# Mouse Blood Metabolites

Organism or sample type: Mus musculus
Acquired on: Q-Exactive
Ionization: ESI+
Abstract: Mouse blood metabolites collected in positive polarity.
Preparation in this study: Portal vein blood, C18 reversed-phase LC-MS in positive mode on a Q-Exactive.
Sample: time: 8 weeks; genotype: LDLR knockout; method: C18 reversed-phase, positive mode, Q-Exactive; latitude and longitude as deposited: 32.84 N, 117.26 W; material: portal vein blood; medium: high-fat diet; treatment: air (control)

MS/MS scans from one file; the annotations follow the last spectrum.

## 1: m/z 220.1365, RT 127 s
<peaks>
'55.055' '0.112' <C4H7+>
'58.066' '0.082' <C3H8N+>
'61.011' '0.228' <C2H5S+>
'67.055' '0.046' <C5H7+>
'69.034' '0.044' <C4H5O+>
'69.070' '0.047' <C5H9+>
'81.071' '0.047' <C6H9+>
'83.086' '0.231' <C6H11+>
'90.977' '0.169'
'97.101' '0.596' <C7H13+>
'107.087' '0.101' <C8H11+>
'115.059' '0.045'
'119.051' '0.122'
'125.096' '1.000' <C8H13O+ (loss of C2H9NOS)>
'126.101' '0.090'
'143.107' '0.321' <C8H15O2+ (loss of C2H7NS)>
'161.097' '0.055'
'163.041' '0.047'
'166.052' '0.041'
'175.030' '0.107'
'177.093' '0.033'
'178.125' '0.099'
'179.043' '0.047'
'180.066' '0.231'
'193.041' '0.051'
'197.054' '0.037'
'203.110' '0.812' <C10H19O2S+ (loss of NH3)>
'204.117' '0.133'
</peaks>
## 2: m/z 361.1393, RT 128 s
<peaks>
'178.086' '0.097' <C10H12NO2+>
'185.110' '0.039'
'199.123' '0.068' <C13H15N2+>
'200.094' '0.071'
'213.106' '0.073'
'227.118' '0.136' <C14H15N2O+>
'241.101' '0.041'
'255.112' '0.408' <C15H15N2O2+>
'256.120' '0.089'
'271.112' '0.036'
'273.082' '0.036'
'273.095' '0.051'
'273.123' '1.000' <C15H17N2O3+ (loss of C3H4O3)>
'274.126' '0.197'
'283.107' '0.417' <C16H15N2O3+ (loss of C2H6O3)>
'284.110' '0.084'
'297.127' '0.036'
'301.086' '0.028'
'301.117' '0.472' <C16H17N2O4+ (loss of C2H4O2)>
'302.121' '0.123'
'315.132' '0.096' <C17H19N2O4+ (loss of CH2O2)>
'316.142' '0.028'
'325.122' '0.030'
'333.144' '0.207' <C17H21N2O5+ (loss of CO)>
'334.147' '0.054'
'343.129' '0.147' <C18H19N2O5+ (loss of H2O)>
'344.138' '0.039'
'361.139' '0.441' <precursor>
</peaks>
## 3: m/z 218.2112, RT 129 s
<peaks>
'57.071' '0.018' <C4H9+>
'70.066' '0.023' <C4H8N+>
'71.086' '0.012' <C5H11+>
'88.076' '0.070' <C4H10NO+>
'97.102' '0.025' <C7H13+>
'102.093' '0.024'
'106.086' '0.051' <C4H12NO2+>
'125.097' '0.043'
'143.108' '0.007'
'146.873' '0.005'
'154.943' '0.006'
'172.953' '0.051'
'176.974' '0.007'
'177.093' '0.028'
'190.966' '0.023'
'200.201' '0.055' <C12H26NO+ (loss of H2O)>
'203.113' '0.034'
'203.146' '0.018'
'218.211' '1.000' <precursor>
</peaks>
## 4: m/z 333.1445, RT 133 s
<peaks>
'55.019' '0.030'
'81.071' '0.024'
'81.103' '0.021'
'84.081' '0.021'
'93.071' '0.034'
'99.081' '0.029'
'148.132' '0.026'
'196.064' '0.027'
'218.818' '0.025'
'226.073' '0.164' <C13H10N2O2+•>
'227.118' '0.027'
'228.124' '0.030'
'229.098' '0.167' <C13H13N2O2+>
'240.093' '0.106'
'241.097' '0.848' <C14H13N2O2+ (loss of C3H8O3)>
'242.101' '0.161'
'255.112' '0.526' <C15H15N2O2+ (loss of C2H6O3)>
'256.119' '0.082' <C12H18NO5+ (loss of C5H3N)>
'283.079' '0.046'
'283.107' '1.000' <C16H15N2O3+ (loss of CH6O2)>
'284.111' '0.176'
'297.190' '0.033'
'301.117' '0.565' <C16H17N2O4+ (loss of CH4O)>
'302.126' '0.101' <C16H18N2O4+•>
'315.236' '0.029'
</peaks>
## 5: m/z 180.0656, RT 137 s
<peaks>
'79.055' '0.044' <C6H7+>
'106.065' '0.042' <C7H8N+ (loss of C2H2O3)>
'111.968' '0.024'
'134.060' '0.053' <C8H8NO+ (loss of CH2O2)>
'162.055' '1.000' <C9H8NO2+ (loss of H2O)>
'163.058' '0.121'
'180.066' '0.125' <precursor>
</peaks>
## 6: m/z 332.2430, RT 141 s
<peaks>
'60.081' '0.117' <C3H10N+>
'79.055' '0.035'
'85.028' '1.000' <C4H5O2+>
'86.032' '0.034'
'95.086' '0.032'
'103.040' '0.023'
'107.087' '0.033'
'131.087' '0.033'
'135.118' '0.034'
'137.098' '0.023'
'144.103' '0.023'
'145.052' '0.113'
'145.103' '0.023'
'147.082' '0.038'
'147.118' '0.041'
'153.129' '0.038'
'161.098' '0.074'
'193.124' '0.030'
'211.151' '0.026'
'251.183' '0.066'
'255.116' '0.036'
'269.192' '0.028'
'279.213' '0.024'
'283.109' '0.023'
'287.203' '0.036'
'297.189' '0.107'
'315.199' '0.031'
'332.243' '0.561' <precursor>
</peaks>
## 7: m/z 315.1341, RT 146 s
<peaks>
'67.055' '0.033'
'69.071' '0.087' <C5H9+>
'81.034' '0.032'
'81.071' '0.078' <C6H9+>
'85.028' '0.272' <C4H5O2+>
'93.071' '0.034'
'107.050' '0.095' <C7H7O+>
'107.087' '0.031'
'109.102' '0.064'
'117.071' '0.045' <C9H9+>
'119.087' '0.036'
'145.103' '0.038'
'147.081' '0.049' <C10H11O+>
'149.096' '0.212' <C10H13O+>
'153.129' '0.069'
'155.087' '0.031'
'187.114' '0.030'
'227.119' '0.214' <C14H15N2O+ (loss of C3H4O3)>
'240.089' '0.525' <C14H12N2O2+•>
'241.093' '0.121'
'254.108' '0.031'
'255.088' '0.050'
'255.113' '1.000' <C15H15N2O2+ (loss of C2H4O2)>
'256.117' '0.229'
'269.129' '0.168' <C16H17N2O2+ (loss of CH2O2)>
'297.122' '0.540' <C17H17N2O3+ (loss of H2O)>
'298.126' '0.154'
'315.133' '0.135' <precursor>
</peaks>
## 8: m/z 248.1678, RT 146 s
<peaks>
'51.977' '0.023'
'57.034' '0.035'
'57.071' '0.048' <C4H9+>
'61.011' '0.240' <C2H5S+>
'67.055' '0.030'
'69.070' '0.308' <C5H9+>
'81.071' '0.172' <C6H9+>
'83.086' '0.041' <C6H11+>
'93.071' '0.138' <C7H9+>
'95.086' '0.185' <C7H11+>
'97.066' '0.192'
'107.080' '0.032'
'107.087' '0.149'
'109.102' '0.094' <C8H13+>
'109.119' '0.030'
'111.081' '0.038'
'111.118' '0.069' <C8H15+>
'115.076' '0.029'
'124.087' '0.249'
'135.117' '0.764' <C10H15+>
'136.122' '0.050'
'143.090' '0.041'
'147.119' '0.037'
'153.128' '0.738' <C10H17O+ (loss of C2H9NOS)>
'154.132' '0.077'
'171.138' '0.237' <C10H19O2+ (loss of C2H7NS)>
'231.141' '1.000' <C12H23O2S+ (loss of NH3)>
'232.147' '0.167'
</peaks>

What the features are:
1 (220.1365): Tentative composition C10H22NO2S+.
2 (361.1393): C18H21N2O6+; most likely C18H20N2O6 as [M+H]+. No structure assigned.
Chance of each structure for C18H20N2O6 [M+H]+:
CC1=C(CCC(=O)O)C(=Cc2[nH]c(C=O)c(C)c2CCC(=O)O)NC1=O (in silico), p=9%
Cc1c(-c2[nH]c(C=O)c(CCC(=O)O)c2C)[nH]c(C=O)c1CCC(=O)O (in silico), p=3%
Cc1c(C=O)[nH]c(-c2[nH]c(C=O)c(C)c2CCC(=O)O)c1CCC(=O)O (in silico), p=3%
none of these, p=85%
3 (218.2112): C12H28NO2+; most likely C12H27NO2 as [M+H]+. No structure assigned.
Chance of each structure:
2-[2-hydroxyethyl(octyl)amino]ethanol, CCCCCCCCN(CCO)CCO as [M+H]+, p=29%
Dodecanoic acid, CCCCCCCCCCCC(=O)O as [M+NH4]+, p=27%
none of these, p=44%
4 (333.1445): C17H21N2O5+; most likely C17H20N2O5 as [M+H]+. No structure assigned.
5 (180.0656): C9H10NO3+; most likely C9H9NO3 as [M+H]+. No structure assigned.
6 (332.2430): [M+H]+ of CAR 10:0;O, C17H33NO5 (rule-based lipid annotation).
7 (315.1341): C17H19N2O4+; most likely C17H18N2O4 as [M+H]+. No structure assigned.
8 (248.1678): Composition C12H26NO2S+; not identified further.
